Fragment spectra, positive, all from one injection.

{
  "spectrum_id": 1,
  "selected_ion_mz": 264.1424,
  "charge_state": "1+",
  "peakList": {"98.091": 0.040, "114.051": 0.042, "128.105": 0.058, "131.060": 0.178, "132.104": 0.031, "182.116": [0.196, "C10H16NO2+"], "183.117": 0.043, "190.078": 0.033, "200.127": [1.000, "C10H18NO3+"], "201.110": 0.033, "201.131": 0.104, "210.108": 0.035, "218.139": [0.062, "C10H20NO4+"], "228.121": [0.163, "C11H18NO4+"], "229.120": 0.040, "246.131": [0.108, "C11H20NO5+"]}
}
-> Ion C11H22NO6+, likely [M+H]+ of C11H21NO6; structure open. Likely class: Carboxylic acids and derivatives. Eluted at 0.4 min.
Chance of each structure for C11H21NO6 [M+H]+: CC(C)CC(NCC(=O)C(O)C(O)CO)C(=O)O, p=19%; CC(C)CC(NCC1(O)OCC(O)C1O)C(=O)O (in silico), p=16%; other, p=65%

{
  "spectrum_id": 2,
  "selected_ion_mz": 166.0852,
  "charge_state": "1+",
  "peakList": {"103.053": [0.877, "C8H7+"], "104.056": 0.063, "120.079": [1.000, "C8H10N+"], "121.081": 0.135}
}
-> The ion is C9H12NO2+. Likely class: Carboxylic acids and derivatives. Eluted at 0.5 min.

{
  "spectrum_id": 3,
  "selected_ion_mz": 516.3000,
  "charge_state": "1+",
  "peakList": {"105.071": 0.136, "107.084": [0.149, "C8H11+"], "121.103": 0.217, "126.021": [0.790, "C2H8NO3S+"], "133.101": [0.160, "C10H13+"], "135.117": [0.259, "C10H15+"], "145.101": [0.171, "C11H13+"], "147.115": [0.190, "C11H15+"], "149.132": [0.278, "C11H17+"], "159.117": 0.203, "161.096": [0.160, "C11H13O+"], "161.130": 0.327, "163.149": 0.164, "173.129": 0.153, "175.113": [0.194, "C9H19OS+"], "175.146": [0.320, "C13H19+"], "187.148": [0.133, "C14H19+"], "189.164": [0.188, "C14H21+"], "199.150": [0.164, "C12H23S+"], "201.164": [1.000, "C15H21+"], "202.169": 0.142, "203.179": 0.128, "208.064": 0.117, "213.165": [0.139, "C13H25S+"], "215.178": [0.354, "C16H23+"], "224.058": [0.375, "C7H14NO5S+"], "255.207": 0.343, "278.100": 0.120, "283.239": 0.139, "309.257": 0.325, "310.261": 0.125, "337.254": 0.345, "462.262": 0.303, "463.268": 0.117, "480.275": 0.564, "481.278": 0.245}
}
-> [M+H]+ of C26H45NO7S. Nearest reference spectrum (((3a,7a,22S)-3,7,22-trihydroxy-24-oxocholan-24-yl)amino)ethanesulfonic acid, CC(CC(O)C(=O)NCCS(=O)(=O)O)C1CCC2C3C(O)CC4CC(O)CCC4(C)C3CCC12C; the fit is partial, so an isomer is as likely. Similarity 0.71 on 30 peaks. Eluted at 4.4 min.

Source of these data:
Source given for the study: animalia
Instrument: maXis
Preparation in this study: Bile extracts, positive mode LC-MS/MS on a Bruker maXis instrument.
Method: positive mode LC-MS/MS, maXis
Material: bile
Title: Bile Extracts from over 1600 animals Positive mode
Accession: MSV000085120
